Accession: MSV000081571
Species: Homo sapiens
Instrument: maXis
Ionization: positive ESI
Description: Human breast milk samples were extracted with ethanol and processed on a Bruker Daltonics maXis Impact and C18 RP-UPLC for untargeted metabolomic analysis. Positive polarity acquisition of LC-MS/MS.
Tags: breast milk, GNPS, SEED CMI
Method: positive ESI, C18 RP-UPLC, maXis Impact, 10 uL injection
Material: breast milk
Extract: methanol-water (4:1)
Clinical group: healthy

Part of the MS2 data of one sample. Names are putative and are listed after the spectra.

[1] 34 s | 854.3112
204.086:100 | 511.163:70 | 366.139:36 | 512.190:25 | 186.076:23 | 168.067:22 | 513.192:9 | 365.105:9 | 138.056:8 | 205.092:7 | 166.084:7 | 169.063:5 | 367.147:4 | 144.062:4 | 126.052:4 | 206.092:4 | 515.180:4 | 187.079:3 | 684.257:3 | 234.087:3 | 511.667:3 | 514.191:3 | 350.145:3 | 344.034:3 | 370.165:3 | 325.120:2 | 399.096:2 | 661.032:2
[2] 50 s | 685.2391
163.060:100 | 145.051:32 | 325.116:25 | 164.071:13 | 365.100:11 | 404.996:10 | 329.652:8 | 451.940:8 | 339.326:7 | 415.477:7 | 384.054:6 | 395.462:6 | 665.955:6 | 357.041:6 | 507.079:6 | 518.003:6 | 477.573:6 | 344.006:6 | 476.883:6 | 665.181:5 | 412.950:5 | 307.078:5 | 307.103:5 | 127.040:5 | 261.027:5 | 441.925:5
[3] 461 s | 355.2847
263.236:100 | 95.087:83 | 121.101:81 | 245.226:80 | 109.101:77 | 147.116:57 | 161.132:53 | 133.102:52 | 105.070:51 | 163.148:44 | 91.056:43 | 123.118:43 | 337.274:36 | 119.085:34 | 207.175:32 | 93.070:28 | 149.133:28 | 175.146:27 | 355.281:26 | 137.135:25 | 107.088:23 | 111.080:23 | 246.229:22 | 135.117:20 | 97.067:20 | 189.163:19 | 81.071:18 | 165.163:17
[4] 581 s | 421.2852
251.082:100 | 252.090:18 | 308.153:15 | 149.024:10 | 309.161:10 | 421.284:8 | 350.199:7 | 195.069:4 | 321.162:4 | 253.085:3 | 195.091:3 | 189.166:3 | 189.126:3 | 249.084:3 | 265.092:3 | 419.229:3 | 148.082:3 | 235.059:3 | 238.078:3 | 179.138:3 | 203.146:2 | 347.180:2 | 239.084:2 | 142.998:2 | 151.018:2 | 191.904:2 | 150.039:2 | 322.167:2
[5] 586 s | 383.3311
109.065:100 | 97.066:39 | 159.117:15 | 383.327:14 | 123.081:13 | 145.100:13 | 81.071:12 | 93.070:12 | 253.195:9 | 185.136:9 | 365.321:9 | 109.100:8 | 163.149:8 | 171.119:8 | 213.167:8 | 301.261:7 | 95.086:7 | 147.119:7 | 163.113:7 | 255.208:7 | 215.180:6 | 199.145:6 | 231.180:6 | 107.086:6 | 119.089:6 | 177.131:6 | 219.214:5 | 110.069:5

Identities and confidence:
1 (854.3112): Glycan LNFP I, CC(=O)NC1C(OC2C(O)C(CO)OC(OC3C(CO)OC(O)C(O)C3O)C2O)OC(CO)C(O)C1OC1OC(CO)C(O)C(O)C1OC1OC(C)C(O)C(O)C1O or a close isomer (C32H55NO25, [M+H]+). Likely class: Organooxygen compounds. (p = 0.95).
Peaks:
  511.163 C20H31O15+
  367.147 C29H19+
  366.139 C14H24NO10+
  204.086 C8H14NO5+
  186.076 C8H12NO4+
  138.056 C7H8NO2+
Possible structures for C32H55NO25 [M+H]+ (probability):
  CC(=O)NC1C(OC2C(CO)OC(OC3C(CO)OC(O)C(O)C3O)C(O)C2O)OC(CO)C(OC2OC(CO)C(O)C(O)C2O)C1OC1OC(C)C(O)C(O)C1O (0.06)
  Glycan LNFP III, CC(=O)NC1C(OC2C(O)C(CO)OC(OC3C(CO)OC(O)C(O)C3O)C2O)OC(CO)C(OC2OC(CO)C(O)C(O)C2O)C1OC1OC(C)C(O)C(O)C1O (0.05)
  Glycan LNFP I, CC(=O)NC1C(OC2C(O)C(CO)OC(OC3C(CO)OC(O)C(O)C3O)C2O)OC(CO)C(O)C1OC1OC(CO)C(O)C(O)C1OC1OC(C)C(O)C(O)C1O (0.05)
  Lacto-N-fucopentaose-2, CC(=O)NC1C(OC2C(O)C(CO)OC(OC(C(O)CO)C(O)C(O)C=O)C2O)OC(CO)C(OC2OC(C)C(O)C(O)C2O)C1OC1OC(CO)C(O)C(O)C1O (0.04)
  CC(=O)NC1C(OC2C(O)C(CO)OC(OC3C(CO)OC(O)C(O)C3O)C2O)OC(CO)C(OC2OC(C)C(O)C(O)C2O)C1OC1OC(CO)C(O)C(O)C1O (0.04)
  something else (0.76)
2 (685.2391): Composition C24H45O22+; not identified further. (p = 0.96).
Peaks:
  365.100 C21H17O6+
  325.116 C12H21O10+
  307.103 C12H19O9+
  163.060 C6H11O5+
  127.040 C6H7O3+
3 (355.2847): Level 3: C21H38O4 | [M+H]+ | MG 18:2 or isomer.
Peaks:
  355.281 C21H39O4+ precursor
  337.274 C21H37O3+ (loss of H2O)
  263.236 C18H31O+ (loss of C3H8O3)
  245.226 C18H29+ (loss of C3H10O4)
  207.175 C14H23O+ (loss of C7H16O3)
  189.163 C14H21+ (loss of C7H18O4)
  165.163 C12H21+ (loss of C9H18O4)
  163.148 C12H19+ (loss of C9H20O4)
  161.132 C12H17+ (loss of C9H22O4)
  149.133 C11H17+
  147.116 C11H15+
  135.117 C10H15+
  133.102 C10H13+
  123.118 C9H15+
  121.101 C9H13+
  119.085 C9H11+
  111.080 C7H11O+
  109.101 C8H13+
  105.070 C8H9+
  95.087 C7H11+
  93.070 C7H9+
  81.071 C6H9+
4 (421.2852): Composition C27H42KO+; not identified further. Another ion of the same compound would help confirm this. (p = 0.92).
Peaks:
  421.284 C27H42KO+ precursor
  309.161 C19H26KO+ (loss of C8H16)
  251.082 C15H16KO+ (loss of C12H26)
5 (383.3311): Composition C27H43O+; not identified further.
Peaks:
  383.327 C27H43O+ precursor
  365.321 C27H41+ (loss of H2O)
  253.195 C19H25+ (loss of C8H18O)
  215.180 C16H23+ (loss of C11H20O)
  163.149 C12H19+
  163.113 C11H15O+
  159.117 C12H15+
  145.100 C11H13+
  123.081 C8H11O+
  109.100 C8H13+
  109.065 C7H9O+
  107.086 C8H11+
  95.086 C7H11+
  93.070 C7H9+
  81.071 C6H9+
Possible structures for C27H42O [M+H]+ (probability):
  CC(C)=CCCC(C)C1CCC2C3CC=C4CC(=O)CCC4(C)C3CCC12C (0.30)
  CCC(C)C=CC(C)C1CCC2C3CCC4=CC(=O)CCC4(C)C3CCC12C (0.06)
  something else (0.64)
